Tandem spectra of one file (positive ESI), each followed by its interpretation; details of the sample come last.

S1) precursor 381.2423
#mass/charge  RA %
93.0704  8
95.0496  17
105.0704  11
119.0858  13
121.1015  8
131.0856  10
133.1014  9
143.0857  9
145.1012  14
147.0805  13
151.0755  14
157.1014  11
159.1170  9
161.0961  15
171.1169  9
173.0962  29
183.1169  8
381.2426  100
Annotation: The ion is C25H33O3+. (p = 0.96). RT 8.1 min.
Peaks: m/z 381.2426 C25H33O3+ precursor; m/z 183.1169 C14H15+ loss of C11H18O3; m/z 173.0962 C12H13O+; m/z 171.1169 C13H15+; m/z 161.0961 C11H13O+; m/z 159.1170 C12H15+; m/z 157.1014 C12H13+; m/z 151.0755 C9H11O2+; m/z 147.0805 C10H11O+; m/z 143.0857 C11H11+; m/z 131.0856 C10H11+; m/z 121.1015 C9H13+; m/z 119.0858 C9H11+; m/z 105.0704 C8H9+; m/z 95.0496 C6H7O+; m/z 93.0704 C7H9+

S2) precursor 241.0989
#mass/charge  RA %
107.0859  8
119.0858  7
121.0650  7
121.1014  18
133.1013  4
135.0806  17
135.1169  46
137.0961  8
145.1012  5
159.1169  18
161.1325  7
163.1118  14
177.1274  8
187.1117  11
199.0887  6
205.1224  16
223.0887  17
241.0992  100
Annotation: The ion is C13H18ClO2+. (p = 0.99). RT 8.1 min.
Peaks: m/z 241.0992 C13H18ClO2+ precursor; m/z 223.0887 C13H16ClO+ loss of H2O; m/z 205.1224 C13H17O2+ loss of HCl; m/z 199.0887 C11H16ClO+ loss of C2H2O; m/z 187.1117 C13H15O+ loss of H3ClO; m/z 177.1274 C12H17O+ loss of CHClO; m/z 163.1118 C11H15O+ loss of C2H3ClO; m/z 161.1325 C12H17+ loss of CHClO2; m/z 159.1169 C12H15+ loss of CH3ClO2; m/z 137.0961 C9H13O+ loss of C4H5ClO; m/z 135.1169 C10H15+ loss of C3H3ClO2; m/z 135.0806 C9H11O+ loss of C4H7ClO; m/z 121.1014 C9H13+ loss of C4H5ClO2; m/z 121.0650 C8H9O+ loss of C5H9ClO; m/z 119.0858 C9H11+ loss of C4H7ClO2; m/z 107.0859 C8H11+ loss of C5H7ClO2

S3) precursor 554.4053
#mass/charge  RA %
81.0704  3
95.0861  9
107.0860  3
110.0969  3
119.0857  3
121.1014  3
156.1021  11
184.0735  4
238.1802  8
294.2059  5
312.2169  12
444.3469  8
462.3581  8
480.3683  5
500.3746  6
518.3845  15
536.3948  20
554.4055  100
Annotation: Ion C31H56NO7+, likely [M+H]+ of C31H55NO7; structure open. (p = 0.89). RT 8.4 min.
Peaks: m/z 554.4055 C31H56NO7+ precursor; m/z 536.3948 C31H54NO6+ loss of H2O; m/z 518.3845 C31H52NO5+ loss of 2 H2O; m/z 500.3746 C31H50NO4+ loss of 3 H2O; m/z 480.3683 C28H50NO5+ loss of C3H6O2; m/z 462.3581 C28H48NO4+ loss of C3H8O3; m/z 444.3469 C28H46NO3+ loss of C3H10O4; m/z 312.2169 C17H30NO4+; m/z 238.1802 C14H24NO2+; m/z 184.0735 C9H12O4+•; m/z 156.1021 C8H14NO2+; m/z 121.1014 C9H13+; m/z 119.0857 C9H11+; m/z 110.0969 C7H12N+; m/z 107.0860 C8H11+; m/z 95.0861 C7H11+; m/z 81.0704 C6H9+

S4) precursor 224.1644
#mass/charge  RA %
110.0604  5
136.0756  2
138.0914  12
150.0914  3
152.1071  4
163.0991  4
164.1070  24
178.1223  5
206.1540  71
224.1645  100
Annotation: Ion C13H22NO2+, likely [M+H]+ of C13H21NO2; structure open. (p = 0.84). RT 8.2 min.
Peaks: m/z 224.1645 C13H22NO2+ precursor; m/z 206.1540 C13H20NO+ loss of H2O; m/z 178.1223 C11H16NO+ loss of C2H6O; m/z 164.1070 C10H14NO+ loss of C3H8O; m/z 152.1071 C9H14NO+ loss of C4H8O; m/z 150.0914 C9H12NO+ loss of C4H10O; m/z 138.0914 C8H12NO+ loss of C5H10O; m/z 110.0604 C6H8NO+ loss of C7H14O

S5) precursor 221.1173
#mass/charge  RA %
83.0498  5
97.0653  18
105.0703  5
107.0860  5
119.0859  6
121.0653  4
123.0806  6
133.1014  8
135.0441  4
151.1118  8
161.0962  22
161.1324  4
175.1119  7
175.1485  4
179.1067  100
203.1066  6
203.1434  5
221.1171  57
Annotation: The ion is C13H17O3+. (p = 1.00). RT 8.1 min.
Peaks: m/z 221.1171 C13H17O3+ precursor; m/z 203.1066 C13H15O2+ loss of H2O; m/z 179.1067 C11H15O2+ loss of C2H2O; m/z 175.1119 C12H15O+ loss of CH2O2; m/z 161.0962 C11H13O+ loss of C2H4O2; m/z 151.1118 C10H15O+ loss of C3H2O2; m/z 135.0441 C8H7O2+ loss of C5H10O; m/z 123.0806 C8H11O+ loss of C5H6O2; m/z 119.0859 C9H11+ loss of C4H6O3; m/z 107.0860 C8H11+ loss of C5H6O3; m/z 105.0703 C8H9+ loss of C5H8O3; m/z 97.0653 C6H9O+ loss of C7H8O2; m/z 83.0498 C5H7O+ loss of C8H10O2

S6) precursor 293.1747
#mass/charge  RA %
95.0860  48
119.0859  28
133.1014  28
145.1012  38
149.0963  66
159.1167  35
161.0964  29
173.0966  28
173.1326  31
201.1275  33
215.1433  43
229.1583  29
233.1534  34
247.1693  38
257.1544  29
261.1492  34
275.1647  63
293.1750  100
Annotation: The ion is C17H25O4+. (p = 1.00). RT 8.3 min.
Peaks: m/z 293.1750 C17H25O4+ precursor; m/z 275.1647 C17H23O3+ loss of H2O; m/z 261.1492 C16H21O3+ loss of CH4O; m/z 257.1544 C17H21O2+ loss of 2 H2O; m/z 247.1693 C16H23O2+ loss of CH2O2; m/z 233.1534 C15H21O2+ loss of C2H4O2; m/z 229.1583 C16H21O+ loss of CH2O2 + H2O; m/z 215.1433 C15H19O+ loss of C2H6O3; m/z 201.1275 C14H17O+ loss of C3H8O3; m/z 173.1326 C13H17+ loss of C4H8O4; m/z 173.0966 C12H13O+ loss of C5H12O3; m/z 161.0964 C11H13O+ loss of C6H12O3; m/z 159.1167 C12H15+ loss of C5H10O4; m/z 149.0963 C10H13O+ loss of C7H12O3; m/z 119.0859 C9H11+ loss of C8H14O4; m/z 95.0860 C7H11+ loss of C10H14O4

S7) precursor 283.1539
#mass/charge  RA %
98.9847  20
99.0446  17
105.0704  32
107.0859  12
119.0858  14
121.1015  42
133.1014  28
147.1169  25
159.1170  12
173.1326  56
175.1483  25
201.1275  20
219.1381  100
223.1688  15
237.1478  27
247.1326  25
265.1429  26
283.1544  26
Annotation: The ion is C15H23O5+. (p = 1.00). RT 8.4 min.
Peaks: m/z 283.1544 C15H23O5+ precursor; m/z 247.1326 C15H19O3+ loss of 2 H2O; m/z 219.1381 C14H19O2+ loss of CH2O2 + H2O; m/z 201.1275 C14H17O+ loss of CH6O4; m/z 175.1483 C13H19+ loss of C2H4O5; m/z 173.1326 C13H17+ loss of C2H6O5; m/z 159.1170 C12H15+ loss of C3H8O5; m/z 147.1169 C11H15+ loss of C4H8O5; m/z 121.1015 C9H13+ loss of C6H10O5; m/z 119.0858 C9H11+ loss of C6H12O5; m/z 107.0859 C8H11+ loss of C7H12O5; m/z 105.0704 C8H9+ loss of C7H14O5; m/z 99.0446 C5H7O2+ loss of C10H16O3

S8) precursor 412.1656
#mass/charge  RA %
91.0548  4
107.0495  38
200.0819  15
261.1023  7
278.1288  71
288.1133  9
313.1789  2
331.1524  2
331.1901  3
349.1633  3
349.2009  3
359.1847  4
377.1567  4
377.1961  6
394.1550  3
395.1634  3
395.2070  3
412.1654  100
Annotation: Formula C25H21N3O3, ion [M+H]+. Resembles Coelenteramide (c1cc(O)ccc1CC(O)=Nc1ncc(-c2ccc(O)cc2)nc1Cc1ccccc1) but not peak for peak; possibly an isomer. Class: Benzenoids > Benzene and substituted derivatives. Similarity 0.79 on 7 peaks. RT 8.0 min.
Peaks: m/z 412.1654 C25H22N3O3+ precursor; m/z 394.1550 C25H20N3O2+ loss of H2O; m/z 288.1133 C18H14N3O+ loss of C7H8O2; m/z 278.1288 C17H16N3O+ loss of C8H6O2; m/z 261.1023 C17H13N2O+ loss of C8H9NO2; m/z 200.0819 C11H10N3O+; m/z 107.0495 C7H7O+; m/z 91.0548 C7H7+

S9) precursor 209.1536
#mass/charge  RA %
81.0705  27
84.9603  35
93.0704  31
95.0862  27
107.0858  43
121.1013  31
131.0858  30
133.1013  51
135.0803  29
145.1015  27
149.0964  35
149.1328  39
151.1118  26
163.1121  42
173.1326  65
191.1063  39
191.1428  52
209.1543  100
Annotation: The ion is C13H21O2+. (p = 1.00). RT 8.2 min.
Peaks: m/z 209.1543 C13H21O2+ precursor; m/z 191.1428 C13H19O+ loss of H2O; m/z 173.1326 C13H17+ loss of 2 H2O; m/z 163.1121 C11H15O+ loss of C2H6O; m/z 151.1118 C10H15O+ loss of C3H6O; m/z 149.1328 C11H17+ loss of C2H4O2; m/z 149.0964 C10H13O+ loss of C3H8O; m/z 135.0803 C9H11O+ loss of C4H10O; m/z 131.0858 C10H11+ loss of C3H10O2; m/z 121.1013 C9H13+ loss of C4H8O2; m/z 107.0858 C8H11+ loss of C5H10O2; m/z 95.0862 C7H11+ loss of C6H10O2; m/z 93.0704 C7H9+ loss of C6H12O2; m/z 81.0705 C6H9+ loss of C7H12O2

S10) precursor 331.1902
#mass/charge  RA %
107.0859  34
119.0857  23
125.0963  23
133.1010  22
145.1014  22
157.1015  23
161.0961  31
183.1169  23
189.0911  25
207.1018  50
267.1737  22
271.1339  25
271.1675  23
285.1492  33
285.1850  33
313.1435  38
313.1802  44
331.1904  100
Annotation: The ion is C20H27O4+. (p = 1.00). RT 7.9 min.
Peaks: m/z 331.1904 C20H27O4+ precursor; m/z 313.1802 C20H25O3+ loss of H2O; m/z 285.1850 C19H25O2+ loss of CH2O2; m/z 285.1492 C18H21O3+ loss of C2H6O; m/z 271.1339 C17H19O3+ loss of C3H8O; m/z 207.1018 C12H15O3+ loss of C8H12O; m/z 189.0911 C12H13O2+ loss of C8H14O2; m/z 183.1169 C14H15+ loss of C6H12O4; m/z 161.0961 C11H13O+ loss of C9H14O3; m/z 157.1015 C12H13+ loss of C8H14O4; m/z 125.0963 C8H13O+; m/z 119.0857 C9H11+; m/z 107.0859 C8H11+

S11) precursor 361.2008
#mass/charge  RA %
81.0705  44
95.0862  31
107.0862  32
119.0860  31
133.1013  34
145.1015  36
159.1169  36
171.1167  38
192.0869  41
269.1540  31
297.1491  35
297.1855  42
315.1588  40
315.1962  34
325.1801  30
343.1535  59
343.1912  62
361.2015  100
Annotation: The ion is C21H29O5+. (p = 1.00). RT 8.4 min.
Peaks: m/z 361.2015 C21H29O5+ precursor; m/z 343.1912 C21H27O4+ loss of H2O; m/z 325.1801 C21H25O3+ loss of 2 H2O; m/z 315.1962 C20H27O3+ loss of CH2O2; m/z 297.1855 C20H25O2+ loss of CH2O2 + H2O; m/z 297.1491 C19H21O3+ loss of C2H8O2; m/z 269.1540 C18H21O2+ loss of C3H8O3; m/z 171.1167 C13H15+ loss of C8H14O5; m/z 159.1169 C12H15+; m/z 119.0860 C9H11+; m/z 107.0862 C8H11+; m/z 95.0862 C7H11+; m/z 81.0705 C6H9+
Chance of each structure for C21H28O5 [M+H]+: CC(C)C12CC1C1OC13C1(C)CCC4=C(COC4=O)C1COC3(C)C2O (4%); CC(C)C12OC1C1CC13C1(C)CCC4=C(COC4=O)C1COC3(C)C2O (4%); CC(C)C1C(O)C2OC23C2(C)CCC4=C(COC4=O)C2CC2OC23C1C (3%); not listed (89%)

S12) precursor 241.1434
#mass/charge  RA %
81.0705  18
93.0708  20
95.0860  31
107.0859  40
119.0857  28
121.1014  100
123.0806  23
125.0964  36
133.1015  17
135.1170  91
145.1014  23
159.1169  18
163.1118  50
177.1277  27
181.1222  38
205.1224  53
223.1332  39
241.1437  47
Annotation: Ion C13H21O4+, likely [M+H]+ of C13H20O4; structure open. (p = 0.95). RT 8.0 min.
Peaks: m/z 241.1437 C13H21O4+ precursor; m/z 223.1332 C13H19O3+ loss of H2O; m/z 205.1224 C13H17O2+ loss of 2 H2O; m/z 181.1222 C11H17O2+ loss of C2H4O2; m/z 177.1277 C12H17O+ loss of CH2O2 + H2O; m/z 163.1118 C11H15O+ loss of C2H6O3; m/z 159.1169 C12H15+ loss of CH6O4; m/z 135.1170 C10H15+ loss of C3H6O4; m/z 125.0964 C8H13O+ loss of C5H8O3; m/z 123.0806 C8H11O+ loss of C5H10O3; m/z 121.1014 C9H13+ loss of C4H8O4; m/z 119.0857 C9H11+ loss of C4H10O4; m/z 107.0859 C8H11+ loss of C5H10O4; m/z 95.0860 C7H11+ loss of C6H10O4; m/z 93.0708 C7H9+ loss of C6H12O4; m/z 81.0705 C6H9+ loss of C7H12O4

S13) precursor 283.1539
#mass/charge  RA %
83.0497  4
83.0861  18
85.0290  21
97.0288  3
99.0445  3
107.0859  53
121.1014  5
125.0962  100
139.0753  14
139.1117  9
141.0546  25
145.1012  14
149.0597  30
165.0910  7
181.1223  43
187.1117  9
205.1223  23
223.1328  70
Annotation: Ion C15H23O5+, likely [M+H]+ of C15H22O5; structure open. (p = 0.89). RT 7.9 min.
Peaks: m/z 223.1328 C13H19O3+ loss of C2H4O2; m/z 205.1223 C13H17O2+ loss of C2H6O3; m/z 187.1117 C13H15O+ loss of C2H8O4; m/z 181.1223 C11H17O2+ loss of C4H6O3; m/z 165.0910 C10H13O2+ loss of C5H10O3; m/z 149.0597 C9H9O2+ loss of C6H14O3; m/z 141.0546 C7H9O3+ loss of C8H14O2; m/z 139.1117 C9H15O+ loss of C6H8O4; m/z 139.0753 C8H11O2+ loss of C7H12O3; m/z 125.0962 C8H13O+ loss of C7H10O4; m/z 121.1014 C9H13+ loss of C6H10O5; m/z 107.0859 C8H11+ loss of C7H12O5; m/z 85.0290 C4H5O2+ loss of C11H18O3; m/z 83.0861 C6H11+; m/z 83.0497 C5H7O+

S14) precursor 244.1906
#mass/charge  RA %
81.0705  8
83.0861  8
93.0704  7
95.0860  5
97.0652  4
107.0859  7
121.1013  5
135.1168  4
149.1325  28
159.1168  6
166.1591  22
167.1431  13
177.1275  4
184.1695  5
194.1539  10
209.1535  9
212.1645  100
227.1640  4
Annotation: The ion is C13H26NO3+. Likely class: Fatty Acyls. (p = 1.00). RT 8.3 min.
Peaks: m/z 227.1640 C13H23O3+ loss of NH3; m/z 212.1645 C12H22NO2+ loss of CH4O; m/z 209.1535 C13H21O2+ loss of H2O + NH3; m/z 194.1539 C12H20NO+ loss of CH6O2; m/z 184.1695 C11H22NO+ loss of C2H4O2; m/z 177.1275 C12H17O+ loss of CH9NO2; m/z 167.1431 C11H19O+ loss of C2H7NO2; m/z 166.1591 C11H20N+ loss of C2H6O3; m/z 159.1168 C12H15+ loss of CH11NO3; m/z 149.1325 C11H17+ loss of C2H9NO3; m/z 135.1168 C10H15+ loss of C3H11NO3; m/z 121.1013 C9H13+ loss of C4H13NO3; m/z 107.0859 C8H11+ loss of C5H15NO3; m/z 97.0652 C6H9O+ loss of C7H17NO2; m/z 95.0860 C7H11+ loss of C6H15NO3; m/z 93.0704 C7H9+ loss of C6H17NO3; m/z 83.0861 C6H11+ loss of C7H15NO3; m/z 81.0705 C6H9+ loss of C7H17NO3

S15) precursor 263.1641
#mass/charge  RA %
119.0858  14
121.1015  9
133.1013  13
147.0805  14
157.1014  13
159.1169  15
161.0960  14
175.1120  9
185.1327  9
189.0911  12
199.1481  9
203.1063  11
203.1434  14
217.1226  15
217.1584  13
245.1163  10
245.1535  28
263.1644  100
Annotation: The ion is C16H23O3+. (p = 1.00). RT 8.3 min.
Peaks: m/z 263.1644 C16H23O3+ precursor; m/z 245.1535 C16H21O2+ loss of H2O; m/z 217.1584 C15H21O+ loss of CH2O2; m/z 217.1226 C14H17O2+ loss of C2H6O; m/z 203.1434 C14H19O+ loss of C2H4O2; m/z 203.1063 C13H15O2+ loss of C3H8O; m/z 199.1481 C15H19+ loss of CH2O2 + H2O; m/z 189.0911 C12H13O2+ loss of C4H10O; m/z 185.1327 C14H17+ loss of C2H6O3; m/z 175.1120 C12H15O+ loss of C4H8O2; m/z 161.0960 C11H13O+ loss of C5H10O2; m/z 159.1169 C12H15+ loss of C4H8O3; m/z 157.1014 C12H13+ loss of C4H10O3; m/z 147.0805 C10H11O+ loss of C6H12O2; m/z 121.1015 C9H13+ loss of C7H10O3; m/z 119.0858 C9H11+ loss of C7H12O3

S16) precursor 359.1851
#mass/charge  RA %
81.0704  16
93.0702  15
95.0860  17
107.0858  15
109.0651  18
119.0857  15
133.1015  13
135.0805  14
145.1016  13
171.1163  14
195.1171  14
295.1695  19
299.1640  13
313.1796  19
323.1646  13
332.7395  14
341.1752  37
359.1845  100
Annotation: The ion is C21H27O5+. (p = 1.00). RT 8.2 min.
Peaks: m/z 359.1845 C21H27O5+ precursor; m/z 341.1752 C21H25O4+ loss of H2O; m/z 323.1646 C21H23O3+ loss of 2 H2O; m/z 299.1640 C19H23O3+ loss of C2H4O2; m/z 295.1695 C20H23O2+ loss of CH2O2 + H2O; m/z 195.1171 C15H15+ loss of C6H12O5; m/z 171.1163 C13H15+ loss of C8H12O5; m/z 135.0805 C9H11O+; m/z 119.0857 C9H11+; m/z 109.0651 C7H9O+; m/z 107.0858 C8H11+; m/z 95.0860 C7H11+; m/z 93.0702 C7H9+; m/z 81.0704 C6H9+

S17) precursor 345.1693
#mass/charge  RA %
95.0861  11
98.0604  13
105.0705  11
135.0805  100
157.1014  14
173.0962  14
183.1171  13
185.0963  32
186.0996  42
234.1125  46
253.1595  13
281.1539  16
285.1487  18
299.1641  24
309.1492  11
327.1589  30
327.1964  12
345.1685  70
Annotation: The ion is C20H25O5+. (p = 1.00). RT 8.1 min.
Peaks: m/z 345.1685 C20H25O5+ precursor; m/z 327.1589 C20H23O4+ loss of H2O; m/z 309.1492 C20H21O3+ loss of 2 H2O; m/z 299.1641 C19H23O3+ loss of CH2O2; m/z 285.1487 C18H21O3+ loss of C2H4O2; m/z 281.1539 C19H21O2+ loss of CH2O2 + H2O; m/z 253.1595 C18H21O+ loss of C2H4O4; m/z 185.0963 C13H13O+ loss of C7H12O4; m/z 183.1171 C14H15+ loss of C6H10O5; m/z 173.0962 C12H13O+ loss of C8H12O4; m/z 157.1014 C12H13+ loss of C8H12O5; m/z 135.0805 C9H11O+; m/z 105.0705 C8H9+; m/z 95.0861 C7H11+

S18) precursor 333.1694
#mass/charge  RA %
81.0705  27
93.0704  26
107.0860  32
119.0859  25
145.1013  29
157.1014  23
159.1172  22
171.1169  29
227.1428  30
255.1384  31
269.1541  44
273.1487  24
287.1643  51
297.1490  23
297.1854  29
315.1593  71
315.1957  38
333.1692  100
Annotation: The ion is C19H25O5+. (p = 1.00). RT 8.1 min.
Peaks: m/z 333.1692 C19H25O5+ precursor; m/z 315.1593 C19H23O4+ loss of H2O; m/z 297.1490 C19H21O3+ loss of 2 H2O; m/z 287.1643 C18H23O3+ loss of CH2O2; m/z 273.1487 C17H21O3+ loss of C2H4O2; m/z 269.1541 C18H21O2+ loss of CH2O2 + H2O; m/z 255.1384 C17H19O2+ loss of C2H6O3; m/z 227.1428 C16H19O+ loss of C3H6O4; m/z 171.1169 C13H15+ loss of C6H10O5; m/z 159.1172 C12H15+ loss of C7H10O5; m/z 157.1014 C12H13+ loss of C7H12O5; m/z 119.0859 C9H11+; m/z 107.0860 C8H11+; m/z 93.0704 C7H9+; m/z 81.0705 C6H9+

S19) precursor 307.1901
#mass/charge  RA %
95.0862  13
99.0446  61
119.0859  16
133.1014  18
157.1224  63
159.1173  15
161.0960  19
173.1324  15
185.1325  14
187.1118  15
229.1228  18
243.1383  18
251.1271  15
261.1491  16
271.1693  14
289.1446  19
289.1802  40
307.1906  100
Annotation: The ion is C18H27O4+. (p = 0.98). RT 8.0 min.
Peaks: m/z 307.1906 C18H27O4+ precursor; m/z 289.1802 C18H25O3+ loss of H2O; m/z 271.1693 C18H23O2+ loss of 2 H2O; m/z 261.1491 C16H21O3+ loss of C2H6O; m/z 243.1383 C16H19O2+ loss of C2H8O2; m/z 229.1228 C15H17O2+ loss of C3H10O2; m/z 187.1118 C13H15O+ loss of C5H12O3; m/z 185.1325 C14H17+ loss of C4H10O4; m/z 173.1324 C13H17+ loss of C5H10O4; m/z 161.0960 C11H13O+ loss of C7H14O3; m/z 159.1173 C12H15+ loss of C6H12O4; m/z 157.1224 C9H17O2+ loss of C9H10O2; m/z 119.0859 C9H11+ loss of C9H16O4; m/z 99.0446 C5H7O2+; m/z 95.0862 C7H11+

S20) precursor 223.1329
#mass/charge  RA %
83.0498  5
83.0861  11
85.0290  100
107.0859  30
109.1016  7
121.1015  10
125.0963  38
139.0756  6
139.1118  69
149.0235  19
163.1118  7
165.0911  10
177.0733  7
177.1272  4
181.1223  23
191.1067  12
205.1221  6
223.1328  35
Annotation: The ion is C13H19O3+. (p = 1.00). RT 7.9 min.
Peaks: m/z 223.1328 C13H19O3+ precursor; m/z 205.1221 C13H17O2+ loss of H2O; m/z 191.1067 C12H15O2+ loss of CH4O; m/z 181.1223 C11H17O2+ loss of C2H2O; m/z 177.1272 C12H17O+ loss of CH2O2; m/z 165.0911 C10H13O2+ loss of C3H6O; m/z 163.1118 C11H15O+ loss of C2H4O2; m/z 139.1118 C9H15O+ loss of C4H4O2; m/z 139.0756 C8H11O2+ loss of C5H8O; m/z 125.0963 C8H13O+ loss of C5H6O2; m/z 121.1015 C9H13+ loss of C4H6O3; m/z 109.1016 C8H13+ loss of C5H6O3; m/z 107.0859 C8H11+ loss of C5H8O3; m/z 85.0290 C4H5O2+ loss of C9H14O; m/z 83.0861 C6H11+ loss of C7H8O3; m/z 83.0498 C5H7O+ loss of C8H12O2

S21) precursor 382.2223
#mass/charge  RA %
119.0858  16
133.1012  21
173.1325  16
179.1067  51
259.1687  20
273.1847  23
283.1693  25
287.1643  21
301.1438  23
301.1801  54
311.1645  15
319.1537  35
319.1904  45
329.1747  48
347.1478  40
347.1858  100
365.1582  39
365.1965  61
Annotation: Ion C20H32NO6+, likely [M+NH4]+ of C20H28O6; structure open. (p = 0.97). RT 8.0 min.
Peaks: m/z 365.1965 C20H29O6+ loss of NH3; m/z 347.1858 C20H27O5+ loss of H2O + NH3; m/z 329.1747 C20H25O4+ loss of 2 H2O + NH3; m/z 319.1904 C19H27O4+ loss of CH5NO2; m/z 311.1645 C20H23O3+ loss of H9NO3; m/z 301.1801 C19H25O3+ loss of CH7NO3; m/z 301.1438 C18H21O4+ loss of C2H11NO2; m/z 287.1643 C18H23O3+ loss of C2H9NO3; m/z 283.1693 C19H23O2+ loss of CH9NO4; m/z 273.1847 C18H25O2+ loss of C2H7NO4; m/z 179.1067 C11H15O2+; m/z 173.1325 C13H17+; m/z 119.0858 C9H11+

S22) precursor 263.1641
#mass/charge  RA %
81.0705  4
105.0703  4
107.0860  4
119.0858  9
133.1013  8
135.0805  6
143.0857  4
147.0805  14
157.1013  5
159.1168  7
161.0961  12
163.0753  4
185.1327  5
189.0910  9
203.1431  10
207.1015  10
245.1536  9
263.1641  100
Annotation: Level 3: related to the [M+H-H2O]+ ion of artemisinin, CC1CCC2C(C)C(=O)OC3OC4(C)CCC1C32OO4, with +CH2 -O (-1.9793 Da). Ion formula C16H23O3+. The link is tentative. RT 7.9 min.
Peaks: m/z 263.1641 C16H23O3+ precursor; m/z 245.1536 C16H21O2+ loss of H2O; m/z 207.1015 C12H15O3+ loss of C4H8; m/z 203.1431 C14H19O+ loss of C2H4O2; m/z 189.0910 C12H13O2+ loss of C4H10O; m/z 185.1327 C14H17+ loss of C2H6O3; m/z 161.0961 C11H13O+ loss of C5H10O2; m/z 159.1168 C12H15+ loss of C4H8O3; m/z 157.1013 C12H13+ loss of C4H10O3; m/z 147.0805 C10H11O+ loss of C6H12O2; m/z 143.0857 C11H11+ loss of C5H12O3; m/z 135.0805 C9H11O+ loss of C7H12O2; m/z 119.0858 C9H11+ loss of C7H12O3; m/z 107.0860 C8H11+ loss of C8H12O3; m/z 105.0703 C8H9+ loss of C8H14O3; m/z 81.0705 C6H9+ loss of C10H14O3

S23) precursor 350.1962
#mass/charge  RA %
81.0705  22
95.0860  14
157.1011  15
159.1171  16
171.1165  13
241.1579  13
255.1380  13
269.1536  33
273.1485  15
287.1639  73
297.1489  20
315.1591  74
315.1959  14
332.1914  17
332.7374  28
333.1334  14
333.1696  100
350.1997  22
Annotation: Ion C19H28NO5+, likely [M+NH4]+ of C19H24O5; structure open. (p = 0.96). RT 7.9 min.
Peaks: m/z 350.1997 C19H28NO5+ precursor; m/z 333.1696 C19H25O5+ loss of NH3; m/z 315.1591 C19H23O4+ loss of H2O + NH3; m/z 297.1489 C19H21O3+ loss of 2 H2O + NH3; m/z 273.1485 C17H21O3+ loss of C2H7NO2; m/z 269.1536 C18H21O2+ loss of CH7NO3; m/z 255.1380 C17H19O2+ loss of C2H9NO3; m/z 171.1165 C13H15+ loss of C6H13NO5; m/z 159.1171 C12H15+ loss of C7H13NO5; m/z 157.1011 C12H13+ loss of C7H15NO5; m/z 95.0860 C7H11+; m/z 81.0705 C6H9+

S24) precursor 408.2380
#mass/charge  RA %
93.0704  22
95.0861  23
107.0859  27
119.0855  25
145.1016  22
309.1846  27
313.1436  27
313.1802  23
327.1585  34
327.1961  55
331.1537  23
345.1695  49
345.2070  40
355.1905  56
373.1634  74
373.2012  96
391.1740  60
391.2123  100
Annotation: Ion C22H34NO6+, likely [M+NH4]+ of C22H30O6; structure open. (p = 0.94). RT 8.2 min.
Peaks: m/z 391.2123 C22H31O6+ loss of NH3; m/z 373.2012 C22H29O5+ loss of H2O + NH3; m/z 355.1905 C22H27O4+ loss of 2 H2O + NH3; m/z 345.2070 C21H29O4+ loss of CH5NO2; m/z 345.1695 C20H25O5+ loss of C2H9NO; m/z 327.1961 C21H27O3+ loss of CH7NO3; m/z 313.1802 C20H25O3+ loss of C2H9NO3; m/z 313.1436 C19H21O4+ loss of C3H13NO2; m/z 119.0855 C9H11+; m/z 107.0859 C8H11+; m/z 95.0861 C7H11+; m/z 93.0704 C7H9+

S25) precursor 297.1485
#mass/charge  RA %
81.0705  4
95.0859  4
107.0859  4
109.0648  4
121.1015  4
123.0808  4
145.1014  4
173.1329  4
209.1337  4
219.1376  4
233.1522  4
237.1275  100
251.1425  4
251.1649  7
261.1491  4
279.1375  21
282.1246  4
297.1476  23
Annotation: The ion is C19H21O3+. (p = 1.00). RT 8.1 min.
Peaks: m/z 297.1476 C19H21O3+ precursor; m/z 237.1275 C17H17O+ loss of C2H4O2; m/z 209.1337 C16H17+ loss of C3H4O3; m/z 123.0808 C8H11O+ loss of C11H10O2; m/z 109.0648 C7H9O+ loss of C12H12O2; m/z 107.0859 C8H11+ loss of C11H10O3; m/z 81.0705 C6H9+

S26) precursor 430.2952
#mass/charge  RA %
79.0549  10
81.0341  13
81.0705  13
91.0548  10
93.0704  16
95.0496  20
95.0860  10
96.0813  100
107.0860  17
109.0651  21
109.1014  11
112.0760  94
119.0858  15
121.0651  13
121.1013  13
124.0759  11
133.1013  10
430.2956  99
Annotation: The ion is C26H40NO4+. (p = 1.00). RT 8.2 min.
Peaks: m/z 430.2956 C26H40NO4+ precursor; m/z 124.0759 C7H10NO+; m/z 121.1013 C9H13+; m/z 121.0651 C8H9O+; m/z 119.0858 C9H11+; m/z 112.0760 C6H10NO+; m/z 109.1014 C8H13+; m/z 109.0651 C7H9O+; m/z 107.0860 C8H11+; m/z 96.0813 C6H10N+; m/z 95.0860 C7H11+; m/z 95.0496 C6H7O+; m/z 93.0704 C7H9+; m/z 91.0548 C7H7+; m/z 81.0705 C6H9+; m/z 81.0341 C5H5O+; m/z 79.0549 C6H7+

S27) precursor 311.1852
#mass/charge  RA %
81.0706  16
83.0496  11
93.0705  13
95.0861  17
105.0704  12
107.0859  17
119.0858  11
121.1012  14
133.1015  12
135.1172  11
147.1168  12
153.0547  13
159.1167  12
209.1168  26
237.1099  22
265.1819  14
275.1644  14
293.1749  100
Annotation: The ion is C17H27O5+. (p = 0.98). RT 8.3 min.
Peaks: m/z 293.1749 C17H25O4+ loss of H2O; m/z 275.1644 C17H23O3+ loss of 2 H2O; m/z 209.1168 C12H17O3+ loss of C5H10O2; m/z 159.1167 C12H15+ loss of C5H12O5; m/z 153.0547 C8H9O3+ loss of C9H18O2; m/z 147.1168 C11H15+ loss of C6H12O5; m/z 135.1172 C10H15+ loss of C7H12O5; m/z 121.1012 C9H13+ loss of C8H14O5; m/z 119.0858 C9H11+ loss of C8H16O5; m/z 107.0859 C8H11+; m/z 105.0704 C8H9+; m/z 95.0861 C7H11+; m/z 93.0705 C7H9+; m/z 83.0496 C5H7O+; m/z 81.0706 C6H9+

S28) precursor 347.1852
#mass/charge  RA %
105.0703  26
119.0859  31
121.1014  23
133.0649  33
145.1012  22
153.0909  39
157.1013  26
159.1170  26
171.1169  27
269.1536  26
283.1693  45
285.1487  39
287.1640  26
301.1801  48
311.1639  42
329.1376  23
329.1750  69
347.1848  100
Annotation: The ion is C20H27O5+. (p = 1.00). RT 8.2 min.
Peaks: m/z 347.1848 C20H27O5+ precursor; m/z 329.1750 C20H25O4+ loss of H2O; m/z 301.1801 C19H25O3+ loss of CH2O2; m/z 287.1640 C18H23O3+ loss of C2H4O2; m/z 285.1487 C18H21O3+ loss of C2H6O2; m/z 283.1693 C19H23O2+ loss of CH2O2 + H2O; m/z 269.1536 C18H21O2+ loss of C2H6O3; m/z 171.1169 C13H15+ loss of C7H12O5; m/z 159.1170 C12H15+ loss of C8H12O5; m/z 157.1013 C12H13+ loss of C8H14O5; m/z 153.0909 C9H13O2+ loss of C11H14O3; m/z 133.0649 C9H9O+; m/z 121.1014 C9H13+; m/z 119.0859 C9H11+; m/z 105.0703 C8H9+

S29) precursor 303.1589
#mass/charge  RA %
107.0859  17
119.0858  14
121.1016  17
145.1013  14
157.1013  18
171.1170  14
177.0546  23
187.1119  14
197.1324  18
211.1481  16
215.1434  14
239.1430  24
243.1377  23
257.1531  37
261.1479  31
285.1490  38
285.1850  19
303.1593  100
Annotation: The ion is C18H23O4+. (p = 1.00). RT 8.2 min.
Peaks: m/z 303.1593 C18H23O4+ precursor; m/z 285.1490 C18H21O3+ loss of H2O; m/z 243.1377 C16H19O2+ loss of C2H4O2; m/z 239.1430 C17H19O+ loss of CH2O2 + H2O; m/z 215.1434 C15H19O+ loss of C3H4O3; m/z 211.1481 C16H19+ loss of C2H4O4; m/z 197.1324 C15H17+ loss of C3H6O4; m/z 187.1119 C13H15O+ loss of C5H8O3; m/z 177.0546 C10H9O3+ loss of C8H14O; m/z 171.1170 C13H15+ loss of C5H8O4; m/z 157.1013 C12H13+ loss of C6H10O4; m/z 121.1016 C9H13+ loss of C9H10O4; m/z 119.0858 C9H11+ loss of C9H12O4; m/z 107.0859 C8H11+ loss of C10H12O4

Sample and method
Source given for the study: environmental samples
Mass spectrometer: Q Exactive
Preparation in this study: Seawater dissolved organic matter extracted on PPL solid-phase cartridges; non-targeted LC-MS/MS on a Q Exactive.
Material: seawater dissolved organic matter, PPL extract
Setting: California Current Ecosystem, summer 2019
Extract: PPL solid-phase extraction
Study: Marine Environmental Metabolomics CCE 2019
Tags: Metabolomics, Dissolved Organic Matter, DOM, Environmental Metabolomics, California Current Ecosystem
